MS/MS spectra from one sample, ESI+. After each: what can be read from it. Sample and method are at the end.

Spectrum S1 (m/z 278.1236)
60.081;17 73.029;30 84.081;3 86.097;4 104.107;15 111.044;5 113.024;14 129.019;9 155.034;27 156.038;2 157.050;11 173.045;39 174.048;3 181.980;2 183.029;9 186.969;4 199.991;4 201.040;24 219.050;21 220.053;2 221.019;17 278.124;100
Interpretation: The ion is C11H20NO7+. Estimated probability 0.91. Eluted at 0.3 min.
Peak formulas, by exact mass: m/z 60.081 C3H10N+ | m/z 73.029 C3H5O2+ | m/z 84.081 C5H10N+ | m/z 86.097 C5H12N+ | m/z 104.107 C5H14NO+ | m/z 111.044 C6H7O2+ | m/z 113.024 C5H5O3+ | m/z 129.019 C5H5O4+ | m/z 157.050 C7H9O4+ | m/z 173.045 C7H9O5+ | m/z 183.029 C8H7O5+ (loss of C3H13NO2) | m/z 201.040 C8H9O6+ (loss of C3H11NO) | m/z 219.050 C8H11O7+ (loss of C3H9N) | m/z 278.124 C11H20NO7+ precursor
Chance of each structure for C11H20NO7 [M]+: C[N+](C)(C)CCOC(=O)CC(O)(CC(=O)O)C(=O)O 30% | C[N+](C)(C)CCOC(=O)C(O)(CC(=O)O)CC(=O)O 26% | C[N+](C)(C)CCOC(=O)CC(C(=O)O)C(O)C(=O)O 6% | C[N+](C)(C)CCOC(=O)C(O)C(CC(=O)O)C(=O)O 5% | something else 33%

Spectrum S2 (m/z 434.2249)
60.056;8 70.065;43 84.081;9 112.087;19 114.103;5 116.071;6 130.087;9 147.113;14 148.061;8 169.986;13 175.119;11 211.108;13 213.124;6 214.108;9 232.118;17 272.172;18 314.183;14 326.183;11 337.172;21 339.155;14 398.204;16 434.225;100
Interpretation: Ion C17H32N5O8+, likely [M+H]+ of C17H31N5O8; structure open. Likely class: Carboxylic acids and derivatives. Estimated probability 0.95. Eluted at 0.3 min.
Peak formulas, by exact mass: m/z 70.065 C4H8N+ | m/z 84.081 C5H10N+ | m/z 112.087 C5H10N3+ | m/z 114.103 C5H12N3+ | m/z 116.071 C5H10NO2+ | m/z 130.087 C6H12NO2+ | m/z 147.113 C6H15N2O2+ | m/z 148.061 C5H10NO4+ | m/z 175.119 C6H15N4O2+ | m/z 211.108 C10H15N2O3+ | m/z 213.124 C10H17N2O3+ | m/z 214.108 C10H16NO4+ | m/z 232.118 C10H18NO5+ | m/z 272.172 C11H22N5O3+ | m/z 337.172 C12H25N4O7+ (loss of C5H7NO) | m/z 339.155 C16H23N2O6+ (loss of CH9N3O2) | m/z 398.204 C17H28N5O6+ (loss of 2 H2O) | m/z 434.225 C17H32N5O8+ precursor

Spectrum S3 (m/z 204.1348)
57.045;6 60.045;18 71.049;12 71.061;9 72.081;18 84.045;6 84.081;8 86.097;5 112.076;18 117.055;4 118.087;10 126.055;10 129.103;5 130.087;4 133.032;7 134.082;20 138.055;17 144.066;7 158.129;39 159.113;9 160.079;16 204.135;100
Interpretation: Best ion formula, uncertain: C8H18N3O3+. Estimated probability 0.70. Eluted at 0.3 min.
Peak formulas, by exact mass: m/z 57.045 C2H5N2+ | m/z 60.045 C2H6NO+ | m/z 71.049 C4H7O+ | m/z 71.061 C3H7N2+ | m/z 72.081 C4H10N+ | m/z 84.045 C4H6NO+ | m/z 84.081 C5H10N+ | m/z 86.097 C5H12N+ | m/z 112.076 C6H10NO+ (loss of C2H8N2O2) | m/z 117.055 C5H9O3+ (loss of C3H9N3) | m/z 118.087 C5H12NO2+ (loss of C3H6N2O) | m/z 126.055 C6H8NO2+ (loss of C2H10N2O) | m/z 129.103 C6H13N2O+ (loss of C2H5NO2) | m/z 130.087 C6H12NO2+ (loss of C2H6N2O) | m/z 134.082 C5H12NO3+ (loss of C3H6N2) | m/z 144.066 C6H10NO3+ (loss of C2H8N2) | m/z 158.129 C7H16N3O+ (loss of CH2O2) | m/z 159.113 C7H15N2O2+ (loss of CH3NO) | m/z 204.135 C8H18N3O3+ precursor

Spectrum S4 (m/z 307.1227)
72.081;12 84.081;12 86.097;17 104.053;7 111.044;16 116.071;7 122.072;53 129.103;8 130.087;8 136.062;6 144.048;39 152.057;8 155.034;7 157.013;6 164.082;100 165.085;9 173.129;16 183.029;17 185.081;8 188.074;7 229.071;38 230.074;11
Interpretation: Ion C14H19N4O2S+, likely [M]+ of C14H19N4O2S; structure open. Likely class: Diazines. Estimated probability 0.94. Eluted at 0.4 min.
Peak formulas, by exact mass: m/z 72.081 C4H10N+ | m/z 84.081 C5H10N+ | m/z 86.097 C5H12N+ | m/z 104.053 C4H10NS+ | m/z 111.044 C6H7O2+ | m/z 116.071 C5H10NO2+ | m/z 122.072 C6H8N3+ | m/z 129.103 C6H13N2O+ | m/z 130.087 C6H12NO2+ | m/z 144.048 C6H10NOS+ | m/z 164.082 C8H10N3O+ | m/z 188.074 C8H14NO2S+
Chance of each structure for C14H19N4O2S [M]+: CC(=O)Nc1nc(C)ncc1C[n+]1csc(CCO)c1C (in silico) 20% | CC(=O)OCCc1sc[n+](Cc2cnc(C)nc2N)c1C 7% | something else 73%

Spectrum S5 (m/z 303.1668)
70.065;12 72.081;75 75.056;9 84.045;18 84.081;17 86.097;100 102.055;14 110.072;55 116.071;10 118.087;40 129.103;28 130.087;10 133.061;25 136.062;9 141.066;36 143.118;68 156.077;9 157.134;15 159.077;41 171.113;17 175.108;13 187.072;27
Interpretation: Ion C12H23N4O5+, likely [M+H]+ of C12H22N4O5; structure open. Likely class: Polypeptides. Estimated probability 0.98. Eluted at 0.5 min.
Peak formulas, by exact mass: m/z 70.065 C4H8N+ | m/z 72.081 C4H10N+ | m/z 75.056 C2H7N2O+ | m/z 84.045 C4H6NO+ | m/z 84.081 C5H10N+ | m/z 86.097 C5H12N+ | m/z 102.055 C4H8NO2+ | m/z 110.072 C5H8N3+ | m/z 116.071 C5H10NO2+ | m/z 118.087 C5H12NO2+ | m/z 129.103 C6H13N2O+ | m/z 130.087 C6H12NO2+ | m/z 133.061 C4H9N2O3+ | m/z 141.066 C6H9N2O2+ | m/z 143.118 C7H15N2O+ | m/z 156.077 C6H10N3O2+ | m/z 157.134 C8H17N2O+ | m/z 159.077 C6H11N2O3+ | m/z 171.113 C8H15N2O2+ | m/z 175.108 C7H15N2O3+ | m/z 187.072 C7H11N2O4+

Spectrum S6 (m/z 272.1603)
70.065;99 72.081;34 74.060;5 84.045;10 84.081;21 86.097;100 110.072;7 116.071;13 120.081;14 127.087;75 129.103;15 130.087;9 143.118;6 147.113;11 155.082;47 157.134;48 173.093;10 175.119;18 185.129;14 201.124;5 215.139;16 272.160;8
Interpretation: Ion C12H22N3O4+, likely [M+H]+ of C12H21N3O4; structure open. Estimated probability 0.99. Eluted at 0.5 min.
Peak formulas, by exact mass: m/z 70.065 C4H8N+ | m/z 72.081 C4H10N+ | m/z 74.060 C3H8NO+ | m/z 84.045 C4H6NO+ | m/z 84.081 C5H10N+ | m/z 86.097 C5H12N+ | m/z 110.072 C5H8N3+ | m/z 116.071 C5H10NO2+ | m/z 120.081 C8H10N+ | m/z 127.087 C6H11N2O+ | m/z 129.103 C6H13N2O+ | m/z 130.087 C6H12NO2+ | m/z 143.118 C7H15N2O+ | m/z 147.113 C6H15N2O2+ | m/z 155.082 C7H11N2O2+ | m/z 157.134 C8H17N2O+ | m/z 173.093 C7H13N2O3+ (loss of C5H9NO) | m/z 185.129 C9H17N2O2+ (loss of C3H5NO2) | m/z 201.124 C9H17N2O3+ (loss of C3H5NO) | m/z 215.139 C10H19N2O3+ (loss of C2H3NO) | m/z 272.160 C12H22N3O4+ precursor
Chance of each structure for C12H21N3O4 [M+H]+: Gly-Pro-Val, CC(C)C(NC(=O)C1CCCN1C(=O)CN)C(=O)O 14% | something else 86%

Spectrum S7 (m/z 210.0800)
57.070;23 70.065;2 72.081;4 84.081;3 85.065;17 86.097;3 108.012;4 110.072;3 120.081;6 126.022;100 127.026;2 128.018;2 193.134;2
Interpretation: Ion C7H16NO4S+, likely [M+H]+ of C7H15NO4S; structure open. Likely class: Fatty Acyls. Estimated probability 0.97. Eluted at 0.7 min.
Peak formulas, by exact mass: m/z 57.070 C4H9+ | m/z 72.081 C4H10N+ | m/z 85.065 C5H9O+ | m/z 108.012 C2H6NO2S+ | m/z 126.022 C2H8NO3S+ (loss of C5H8O)

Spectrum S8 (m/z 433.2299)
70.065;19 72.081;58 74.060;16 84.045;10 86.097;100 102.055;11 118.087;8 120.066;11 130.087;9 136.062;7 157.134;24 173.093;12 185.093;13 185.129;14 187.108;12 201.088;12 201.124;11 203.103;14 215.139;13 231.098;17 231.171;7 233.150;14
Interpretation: Ion C18H33N4O8+, likely [M+H]+ of C18H32N4O8; structure open. Estimated probability 0.97. Eluted at 0.8 min.
Peak formulas, by exact mass: m/z 70.065 C4H8N+ | m/z 72.081 C4H10N+ | m/z 74.060 C3H8NO+ | m/z 84.045 C4H6NO+ | m/z 86.097 C5H12N+ | m/z 102.055 C4H8NO2+ | m/z 118.087 C5H12NO2+ | m/z 120.066 C4H10NO3+ | m/z 130.087 C6H12NO2+ | m/z 157.134 C8H17N2O+ | m/z 173.093 C7H13N2O3+ | m/z 185.093 C8H13N2O3+ | m/z 185.129 C9H17N2O2+ | m/z 187.108 C8H15N2O3+ | m/z 201.088 C8H13N2O4+ | m/z 201.124 C9H17N2O3+ | m/z 203.103 C8H15N2O4+ | m/z 215.139 C10H19N2O3+ | m/z 231.098 C9H15N2O5+ | m/z 231.171 C11H23N2O3+ | m/z 233.150 C10H21N2O4+

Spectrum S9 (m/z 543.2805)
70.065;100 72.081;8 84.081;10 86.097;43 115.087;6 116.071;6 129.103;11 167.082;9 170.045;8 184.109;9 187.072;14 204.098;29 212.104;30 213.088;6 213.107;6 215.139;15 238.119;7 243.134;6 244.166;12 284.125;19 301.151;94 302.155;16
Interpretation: Ion C23H39N6O9+, likely [M+H]+ of C23H38N6O9; structure open. Estimated probability 0.90. Eluted at 1.0 min.
Peak formulas, by exact mass: m/z 70.065 C4H8N+ | m/z 72.081 C4H10N+ | m/z 84.081 C5H10N+ | m/z 86.097 C5H12N+ | m/z 115.087 C5H11N2O+ | m/z 116.071 C5H10NO2+ | m/z 129.103 C6H13N2O+ | m/z 167.082 C8H11N2O2+ | m/z 170.045 C7H8NO4+ | m/z 184.109 C8H14N3O2+ | m/z 187.072 C7H11N2O4+ | m/z 204.098 C7H14N3O4+ | m/z 212.104 C9H14N3O3+ | m/z 213.088 C9H13N2O4+ | m/z 215.139 C10H19N2O3+ | m/z 238.119 C11H16N3O3+ | m/z 243.134 C11H19N2O4+ | m/z 244.166 C11H22N3O3+ | m/z 284.125 C12H18N3O5+

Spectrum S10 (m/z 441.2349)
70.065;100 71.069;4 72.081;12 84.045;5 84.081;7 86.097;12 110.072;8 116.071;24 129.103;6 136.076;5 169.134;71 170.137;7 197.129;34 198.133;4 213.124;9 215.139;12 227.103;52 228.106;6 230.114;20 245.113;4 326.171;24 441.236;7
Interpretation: Ion C20H33N4O7+, likely [M+H]+ of C20H32N4O7; structure open. Likely class: Polypeptides. Estimated probability 0.96. Eluted at 1.1 min.
Peak formulas, by exact mass: m/z 70.065 C4H8N+ | m/z 72.081 C4H10N+ | m/z 84.045 C4H6NO+ | m/z 84.081 C5H10N+ | m/z 86.097 C5H12N+ | m/z 110.072 C5H8N3+ | m/z 116.071 C5H10NO2+ | m/z 129.103 C6H13N2O+ | m/z 136.076 C8H10NO+ | m/z 169.134 C9H17N2O+ | m/z 197.129 C10H17N2O2+ | m/z 213.124 C10H17N2O3+ | m/z 215.139 C10H19N2O3+ | m/z 227.103 C10H15N2O4+ | m/z 230.114 C9H16N3O4+ | m/z 245.113 C10H17N2O5+ | m/z 326.171 C15H24N3O5+ | m/z 441.236 C20H33N4O7+ precursor
Chance of each structure for C20H32N4O7 [M+H]+: CC(C)C(NC(=O)C1CCCN1)C(=O)NC(CCC(=O)O)C(=O)N1CCCC1C(=O)O (in silico) 22% | something else 78%

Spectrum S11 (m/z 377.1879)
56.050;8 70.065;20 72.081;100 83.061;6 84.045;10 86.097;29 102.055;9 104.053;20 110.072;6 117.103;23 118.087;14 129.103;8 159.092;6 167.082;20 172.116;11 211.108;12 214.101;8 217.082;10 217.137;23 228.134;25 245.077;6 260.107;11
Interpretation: Ion C15H29N4O5S+, likely [M+H]+ of C15H28N4O5S; structure open. Estimated probability 0.97. Eluted at 1.2 min.
Peak formulas, by exact mass: m/z 56.050 C3H6N+ | m/z 70.065 C4H8N+ | m/z 72.081 C4H10N+ | m/z 83.061 C4H7N2+ | m/z 84.045 C4H6NO+ | m/z 86.097 C5H12N+ | m/z 102.055 C4H8NO2+ | m/z 104.053 C4H10NS+ | m/z 110.072 C5H8N3+ | m/z 117.103 C5H13N2O+ | m/z 118.087 C5H12NO2+ | m/z 129.103 C6H13N2O+ | m/z 159.092 C10H11N2+ | m/z 167.082 C8H11N2O2+ | m/z 172.116 C9H18NS+ | m/z 211.108 C10H15N2O3+ | m/z 214.101 C9H16N3OS+ | m/z 217.082 C8H13N2O5+ | m/z 217.137 C10H21N2OS+ | m/z 228.134 C10H18N3O3+ | m/z 260.107 C10H18N3O3S+

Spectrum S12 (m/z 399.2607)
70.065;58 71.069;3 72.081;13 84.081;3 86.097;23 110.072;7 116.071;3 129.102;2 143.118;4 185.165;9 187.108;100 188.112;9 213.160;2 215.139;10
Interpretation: Ion C19H35N4O5+, likely [M+H]+ of C19H34N4O5; structure open. Likely class: Polypeptides. Estimated probability 0.99. Eluted at 1.3 min.
Peak formulas, by exact mass: m/z 70.065 C4H8N+ | m/z 72.081 C4H10N+ | m/z 86.097 C5H12N+ | m/z 110.072 C5H8N3+ | m/z 185.165 C10H21N2O+ | m/z 187.108 C8H15N2O3+ | m/z 215.139 C10H19N2O3+
Chance of each structure for C19H34N4O5 [M+H]+: CC(C)CC(N)C(=O)NC(C(=O)N1CCCC1C(=O)NC(C)C(=O)O)C(C)C (in silico) 6% | CCC(C)C(N)C(=O)NC(C(=O)N1CCCC1C(=O)NC(C)C(=O)O)C(C)C (in silico) 4% | CCC(C)C(NC(=O)C(N)C(C)C)C(=O)N1CCCC1C(=O)NC(C)C(=O)O (in silico) 4% | something else 86%

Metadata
Species: Mus musculus
Instrument: Q-Exactive
Study design: Apoe knockout mice were fed a high fat high cholesterol or regular chow diet and exposed to intermittent hypoxia and hypercapnia or room air for 10 weeks. Fecal metabolomes were profiled longitudinally by LC-MS/MS to see how diet and gas exposure change the gut metabolome.
Sample: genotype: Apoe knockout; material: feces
Dataset: ApoEKO IHC mousegut
